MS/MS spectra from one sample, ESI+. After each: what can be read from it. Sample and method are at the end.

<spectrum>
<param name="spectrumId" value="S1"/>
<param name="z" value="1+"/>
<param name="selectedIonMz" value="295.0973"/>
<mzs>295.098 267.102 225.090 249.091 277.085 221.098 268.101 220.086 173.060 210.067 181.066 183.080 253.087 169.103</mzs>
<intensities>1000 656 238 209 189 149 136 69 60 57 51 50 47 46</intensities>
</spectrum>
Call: Ion formula C18H15O4+; adduct and structure open. Observed at 186 s.
Annotated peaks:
295.098 precursor
277.085 C18H13O3+
267.102 C17H15O3+
253.087 C16H13O3+
249.091 C17H13O2+
225.090 C15H13O2+
221.098 C16H13O+
183.080 C13H11O+
181.066 C13H9O+
173.060 C11H9O2+

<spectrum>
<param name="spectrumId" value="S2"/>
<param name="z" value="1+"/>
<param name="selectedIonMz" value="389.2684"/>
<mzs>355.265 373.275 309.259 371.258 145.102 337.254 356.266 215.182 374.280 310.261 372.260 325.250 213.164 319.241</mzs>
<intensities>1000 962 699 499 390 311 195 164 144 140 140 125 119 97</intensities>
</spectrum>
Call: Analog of 12-Ketolithocholic acid (CC(CCC(=O)O)C1CCC2C3CCC4CC(O)CCC4(C)C3CC(=O)C12C); mass difference -2.0157, -H2. Likely C24H36O4, observed as [M+H]+. The link is tentative. Observed at 300 s.
Annotated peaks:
371.258 C24H35O3+
309.259 C23H33+
215.182 C16H23+
213.164 C16H21+
145.102 C11H13+

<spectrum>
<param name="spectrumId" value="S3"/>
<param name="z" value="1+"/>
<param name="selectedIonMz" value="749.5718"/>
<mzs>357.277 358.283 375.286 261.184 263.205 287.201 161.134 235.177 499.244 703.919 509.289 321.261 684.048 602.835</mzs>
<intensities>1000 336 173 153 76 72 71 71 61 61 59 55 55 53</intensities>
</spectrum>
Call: Ion formula C48H77O6+; adduct and structure open. Observed at 294 s.
Annotated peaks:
509.289 C31H41O6+
357.277 C24H37O2+
321.261 C24H33+
287.201 C19H27O2+
261.184 C17H25O2+

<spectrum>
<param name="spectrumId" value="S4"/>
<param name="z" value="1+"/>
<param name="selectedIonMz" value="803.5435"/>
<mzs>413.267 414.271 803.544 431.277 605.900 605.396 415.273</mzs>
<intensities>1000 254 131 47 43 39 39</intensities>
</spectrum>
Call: Ion formula C48H76NaO8+; adduct and structure open. Likely class: Steroids and steroid derivatives. Observed at 298 s.

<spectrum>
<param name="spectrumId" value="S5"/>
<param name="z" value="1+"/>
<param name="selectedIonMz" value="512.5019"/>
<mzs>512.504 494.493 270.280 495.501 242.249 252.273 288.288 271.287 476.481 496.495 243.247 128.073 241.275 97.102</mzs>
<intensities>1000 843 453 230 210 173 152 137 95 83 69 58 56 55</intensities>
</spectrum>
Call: Ion C32H66NO3+, likely [M+H]+ of C32H65NO3; structure open. Observed at 558 s.
Annotated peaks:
512.504 precursor
494.493 C32H64NO2+
476.481 C32H62NO+
288.288 C17H38NO2+
270.280 C17H36NO+
242.249 C15H32NO+
97.102 C7H13+

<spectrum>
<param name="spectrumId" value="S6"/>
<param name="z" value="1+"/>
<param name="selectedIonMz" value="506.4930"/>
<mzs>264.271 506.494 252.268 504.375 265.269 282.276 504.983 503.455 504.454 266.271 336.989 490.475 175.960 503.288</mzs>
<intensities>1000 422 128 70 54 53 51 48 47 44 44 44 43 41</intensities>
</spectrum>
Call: Best ion formula, uncertain: C33H64NO2+. Observed at 563 s.
Annotated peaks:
506.494 precursor
264.271 C18H34N+
252.268 C17H34N+

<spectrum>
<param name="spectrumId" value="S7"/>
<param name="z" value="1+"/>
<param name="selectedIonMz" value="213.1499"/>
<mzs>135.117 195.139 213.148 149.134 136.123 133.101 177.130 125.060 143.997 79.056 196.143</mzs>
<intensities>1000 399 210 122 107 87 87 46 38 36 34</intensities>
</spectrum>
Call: Ion C12H21O3+, likely [M+H]+ of C12H20O3; structure open. Observed at 149 s.
Chance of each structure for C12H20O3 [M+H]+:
cucurbic acid, CCC=CCC1C(O)CCC1CC(=O)O 0.49
CCC=CCC1CCC(O)C1CC(=O)O 0.04
CCCCCC12OC(=O)CC1CCC2O 0.03
none of these 0.44
Annotated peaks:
213.148 precursor
195.139 C12H19O2+
149.134 C11H17+
135.117 C10H15+
133.101 C10H13+
125.060 C7H9O2+

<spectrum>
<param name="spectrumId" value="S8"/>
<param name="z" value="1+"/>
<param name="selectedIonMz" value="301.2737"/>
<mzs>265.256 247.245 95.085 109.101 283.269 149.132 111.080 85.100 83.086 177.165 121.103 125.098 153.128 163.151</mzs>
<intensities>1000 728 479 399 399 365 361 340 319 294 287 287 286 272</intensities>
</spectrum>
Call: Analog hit: 16-hydroxypalmitic acid | O=C(O)CCCCCCCCCCCCCCCO | [M+H]+ | delta +28.0313 | +C2H4. Likely C18H36O3, observed as [M+H]+. Probably C2H4 more (chain two carbons longer, or two methyls); the site is not known. Treat the relationship as a lead only. Observed at 376 s.
Annotated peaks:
265.256 C18H33O+
247.245 C18H31+
153.128 C10H17O+
149.132 C11H17+
125.098 C8H13O+
121.103 C9H13+
111.080 C7H11O+
109.101 C8H13+
95.085 C7H11+
83.086 C6H11+

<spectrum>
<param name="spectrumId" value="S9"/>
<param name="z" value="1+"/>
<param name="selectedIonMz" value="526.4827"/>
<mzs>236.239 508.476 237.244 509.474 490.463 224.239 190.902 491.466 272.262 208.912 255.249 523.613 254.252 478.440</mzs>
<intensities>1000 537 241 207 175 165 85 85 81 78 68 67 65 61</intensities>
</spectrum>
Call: Ion formula C32H64NO4+; adduct and structure open. Observed at 532 s.
Annotated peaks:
508.476 C32H62NO3+
490.463 C32H60NO2+
236.239 C16H30N+
224.239 C15H30N+

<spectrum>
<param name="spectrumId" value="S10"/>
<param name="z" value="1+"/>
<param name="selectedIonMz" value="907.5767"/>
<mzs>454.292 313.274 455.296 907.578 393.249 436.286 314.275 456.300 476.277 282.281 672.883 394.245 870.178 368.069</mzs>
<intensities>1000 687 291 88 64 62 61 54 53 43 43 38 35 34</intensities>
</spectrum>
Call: Ion formula C42H89N2O14P2+; adduct and structure open. Observed at 355 s.
Annotated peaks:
907.578 precursor
476.277 C23H43NO7P+
313.274 C19H37O3+
282.281 C18H36NO+

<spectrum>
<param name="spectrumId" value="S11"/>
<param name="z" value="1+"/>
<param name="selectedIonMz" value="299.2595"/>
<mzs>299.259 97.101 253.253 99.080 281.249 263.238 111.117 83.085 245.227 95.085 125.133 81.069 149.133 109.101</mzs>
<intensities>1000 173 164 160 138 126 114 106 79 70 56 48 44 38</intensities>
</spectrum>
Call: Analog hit: FA 18:2;O | [M+H]+ | delta +2.0157 | +H2. Likely C18H34O3, observed as [M+H]+. Suggests two more hydrogens (a reduced form). Treat the relationship as a lead only. Observed at 385 s.
Annotated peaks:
299.259 precursor
281.249 C18H33O2+
263.238 C18H31O+
253.253 C17H33O+
245.227 C18H29+
149.133 C11H17+
125.133 C9H17+
111.117 C8H15+
109.101 C8H13+
99.080 C6H11O+
97.101 C7H13+
95.085 C7H11+
83.085 C6H11+
81.069 C6H9+

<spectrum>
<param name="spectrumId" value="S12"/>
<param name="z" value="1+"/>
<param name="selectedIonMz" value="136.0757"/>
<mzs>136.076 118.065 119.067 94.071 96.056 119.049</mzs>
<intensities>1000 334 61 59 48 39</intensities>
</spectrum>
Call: Ion formula C8H10NO+; adduct and structure open. Observed at 173 s.
Annotated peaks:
136.076 precursor
119.049 C8H7O+
118.065 C8H8N+

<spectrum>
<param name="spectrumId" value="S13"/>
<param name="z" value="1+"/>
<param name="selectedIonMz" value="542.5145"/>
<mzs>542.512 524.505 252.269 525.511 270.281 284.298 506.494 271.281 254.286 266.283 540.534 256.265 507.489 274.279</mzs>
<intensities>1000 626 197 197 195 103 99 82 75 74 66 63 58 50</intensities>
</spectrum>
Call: Ion C33H68NO4+, likely [M+H]+ of C33H67NO4; structure open. Observed at 538 s.
Annotated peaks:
542.512 precursor
524.505 C33H66NO3+
506.494 C33H64NO2+
270.281 C17H36NO+
266.283 C18H36N+
256.265 C16H34NO+
254.286 C17H36N+
252.269 C17H34N+

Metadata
Organism or sample type: Homo sapiens
Mass spectrometer: impact
Study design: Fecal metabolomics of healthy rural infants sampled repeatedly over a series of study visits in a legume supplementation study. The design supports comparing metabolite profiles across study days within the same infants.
Extract: ethanol-water (9:1)
Clinical group: healthy
Material: feces
Time: day 0
Method: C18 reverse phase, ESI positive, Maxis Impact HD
Study: Malawi Legume Study
